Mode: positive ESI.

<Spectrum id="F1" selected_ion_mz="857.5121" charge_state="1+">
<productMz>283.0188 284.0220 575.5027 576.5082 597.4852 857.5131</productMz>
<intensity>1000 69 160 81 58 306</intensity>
<ann>"C6H13NaO9P+" "" "" "" "" "precursor"</ann>
</Spectrum>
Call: Ion C43H79NaO13P+, likely [M+Na]+ of C43H79O13P; structure open. Class: Glycerophospholipids. (p = 0.99). Retention 789 s.

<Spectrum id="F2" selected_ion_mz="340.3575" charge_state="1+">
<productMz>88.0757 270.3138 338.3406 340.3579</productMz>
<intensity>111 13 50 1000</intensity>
<ann>"C4H10NO+" "" "" "precursor"</ann>
</Spectrum>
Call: Ion C22H46NO+, likely [M+H]+ of C22H45NO; structure open. (p = 0.98). Retention 600 s.
Chance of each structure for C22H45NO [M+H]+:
N-octadecylbutanamide, CCCCCCCCCCCCCCCCCCNC(=O)CCC (0.11)
4-octadecylmorpholine, CCCCCCCCCCCCCCCCCCN1CCOCC1 (0.06)
2-methyl-N-octadecylpropanamide, CCCCCCCCCCCCCCCCCCNC(=O)C(C)C (0.03)
not listed (0.80)

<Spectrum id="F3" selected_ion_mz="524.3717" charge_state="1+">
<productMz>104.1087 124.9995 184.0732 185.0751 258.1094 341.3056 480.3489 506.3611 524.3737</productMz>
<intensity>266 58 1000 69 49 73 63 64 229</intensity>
<ann>"" "C2H6O4P+" "C5H15NO4P+" "" "C8H21NO6P+" "C21H41O3+" "" "C26H53NO6P+ (loss of H2O)" "precursor"</ann>
</Spectrum>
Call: LPC 18:0, C26H54NO7P, [M+H]+ (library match). Class: lysophosphatidylcholine. Retention 459 s.

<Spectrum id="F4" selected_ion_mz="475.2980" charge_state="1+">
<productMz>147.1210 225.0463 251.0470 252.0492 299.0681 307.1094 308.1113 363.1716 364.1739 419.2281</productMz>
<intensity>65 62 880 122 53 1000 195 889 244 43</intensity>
<ann>"" "" "C12H12O4P+" "" "" "C16H20O4P+" "" "C20H28O4P+" "" ""</ann>
</Spectrum>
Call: Ion C28H44O4P+, likely [M+H]+ of C28H43O4P; structure open. Class: Organic phosphoric acids and derivatives. (p = 0.90). Retention 497 s.
Chance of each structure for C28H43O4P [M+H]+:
bis(2,4-ditert-butylphenyl) hydrogen phosphate, CC(C)(C)c1ccc(OP(=O)(O)Oc2ccc(C(C)(C)C)cc2C(C)(C)C)c(C(C)(C)C)c1 (0.30)
bis(2,6-ditert-butylphenyl) hydrogen phosphate, CC(C)(C)c1cccc(C(C)(C)C)c1OP(=O)(O)Oc1c(C(C)(C)C)cccc1C(C)(C)C (0.07)
CC(C)(C)CC(C)(C)c1ccc(OP(=O)(O)Oc2ccc(C(C)(C)CC(C)(C)C)cc2)cc1 (0.04)
bis(3,5-ditert-butylphenyl) hydrogen phosphate, CC(C)(C)c1cc(OP(=O)(O)Oc2cc(C(C)(C)C)cc(C(C)(C)C)c2)cc(C(C)(C)C)c1 (0.03)
not listed (0.56)

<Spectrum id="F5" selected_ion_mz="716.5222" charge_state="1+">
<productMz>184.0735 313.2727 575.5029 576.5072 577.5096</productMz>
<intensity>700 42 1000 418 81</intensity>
<ann>"C5H15NO4P+" "C19H37O3+" "C37H67O4+" "" ""</ann>
</Spectrum>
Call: Ion formula C39H75NO8P+; adduct and structure open. Class: Glycerophospholipids. (p = 1.00). Retention 592 s.

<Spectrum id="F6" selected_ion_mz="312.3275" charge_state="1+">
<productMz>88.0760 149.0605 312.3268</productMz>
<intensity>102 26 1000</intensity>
<ann>"C4H10NO+" "" "precursor"</ann>
</Spectrum>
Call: Ion formula C20H42NO+; adduct and structure open. (p = 1.00). Retention 564 s.

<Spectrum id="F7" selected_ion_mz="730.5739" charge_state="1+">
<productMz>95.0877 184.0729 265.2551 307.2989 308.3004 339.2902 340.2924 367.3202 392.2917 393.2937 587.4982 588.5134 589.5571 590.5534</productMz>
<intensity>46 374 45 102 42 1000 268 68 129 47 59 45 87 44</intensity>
<ann>"" "C5H15NO4P+" "" "C21H39O+" "" "C21H39O3+" "" "C23H43O3+" "C20H43NO4P+" "" "" "C34H71NO4P+" "C39H73O3+" "C38H72NO3+"</ann>
</Spectrum>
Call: Ion formula C41H81NO7P+; adduct and structure open. Class: Glycerophospholipids. (p = 0.99). Retention 548 s.

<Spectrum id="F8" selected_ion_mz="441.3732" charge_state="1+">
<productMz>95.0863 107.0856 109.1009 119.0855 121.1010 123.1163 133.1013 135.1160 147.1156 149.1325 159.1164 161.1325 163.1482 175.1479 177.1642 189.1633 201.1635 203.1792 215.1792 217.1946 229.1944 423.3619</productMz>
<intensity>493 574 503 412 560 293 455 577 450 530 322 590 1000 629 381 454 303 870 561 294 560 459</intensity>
<ann>"C7H11+" "C8H11+" "C8H13+" "C9H11+" "C9H13+" "C9H15+" "C10H13+" "" "" "C11H17+" "C12H15+" "C12H17+" "C12H19+" "C13H19+" "C13H21+" "C14H21+" "C15H21+" "C15H23+" "C16H23+" "C16H25+" "C17H25+" "C30H47O+ (loss of H2O)"</ann>
</Spectrum>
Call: Level 2: Soyaspongenol C | C30H48O2 | [M+H]+ | CC1(C)C=CC2(C)CCC3(C)C(=CCC4C5(C)CCC(O)C(C)(CO)C5CCC43C)C2C1. Belongs to Lipids and lipid-like molecules > Prenol lipids. Retention 468 s.

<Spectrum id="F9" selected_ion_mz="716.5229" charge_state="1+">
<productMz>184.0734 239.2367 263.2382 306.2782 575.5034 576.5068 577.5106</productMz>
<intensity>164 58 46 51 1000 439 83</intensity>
<ann>"C5H15NO4P+" "C16H31O+" "C18H31O+" "C20H36NO+" "C37H67O4+" "" ""</ann>
</Spectrum>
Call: Ion formula C39H75NO8P+; adduct and structure open. Class: Glycerophospholipids. (p = 1.00). Retention 561 s.

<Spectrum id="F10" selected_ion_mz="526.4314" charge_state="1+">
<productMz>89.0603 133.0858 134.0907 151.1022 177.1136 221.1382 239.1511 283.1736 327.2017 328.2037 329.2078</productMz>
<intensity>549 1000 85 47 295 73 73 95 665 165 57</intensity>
<ann>"" "" "" "" "" "" "" "" "C14H31O8+" "" ""</ann>
</Spectrum>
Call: Ion C27H60NO8+, likely [M+NH4]+ of C27H56O8; structure open. Class: Organooxygen compounds. (p = 0.97). Retention 487 s.
Chance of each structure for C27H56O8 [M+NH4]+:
CCCCCCCCCCCCCOCCOCCOCCOCCOCCOCCOCCO (0.19)
CCCCCCCCCCCC(C)OCCOCCOCCOCCOCCOCCOCCO (in silico) (0.10)
not listed (0.71)

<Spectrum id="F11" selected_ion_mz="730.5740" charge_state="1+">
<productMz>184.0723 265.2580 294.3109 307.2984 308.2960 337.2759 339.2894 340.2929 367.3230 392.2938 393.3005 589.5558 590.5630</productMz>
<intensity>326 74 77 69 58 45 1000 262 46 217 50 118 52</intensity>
<ann>"" "" "" "C21H39O+" "C20H38NO+" "C21H37O3+" "C21H39O3+" "" "C23H43O3+" "" "C24H41O4+" "C39H73O3+" "C35H77NO3P+"</ann>
</Spectrum>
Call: Ion formula C41H81NO7P+; adduct and structure open. Class: Glycerophospholipids. (p = 0.99). Retention 518 s.

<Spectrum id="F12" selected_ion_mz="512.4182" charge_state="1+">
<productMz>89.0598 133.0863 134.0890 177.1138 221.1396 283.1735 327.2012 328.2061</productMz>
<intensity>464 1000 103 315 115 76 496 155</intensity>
<ann>"C4H9O2+" "C6H13O3+" "" "" "C10H21O5+" "" "C14H31O8+" ""</ann>
</Spectrum>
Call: Ion C26H58NO8+, likely [M+NH4]+ of C26H54O8; structure open. Class: Organooxygen compounds. (p = 0.93). Retention 465 s.
Chance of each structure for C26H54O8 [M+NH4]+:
Dodecylheptaglycol, CCCCCCCCCCCCOCCOCCOCCOCCOCCOCCOCCO (0.38)
CCCCCCCCCCC(C)OCCOCCOCCOCCOCCOCCOCCO (in silico) (0.04)
CCCCCCCC(CCCC)OCCOCCOCCOCCOCCOCCOCCO (0.04)
not listed (0.54)

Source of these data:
Source given for the study: food metagenome
Instrument: maXis
Preparation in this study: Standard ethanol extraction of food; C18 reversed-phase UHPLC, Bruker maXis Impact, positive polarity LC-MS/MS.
Sample: extract: ethanol; method: C18 RP-UHPLC, maXis Impact, positive LC-MS/MS; material: Tofu
Project: GFOP - Food - Plate13 complex
Tags: Global FoodOmics, GFOP, food, complex foods, metabolome, microbiome
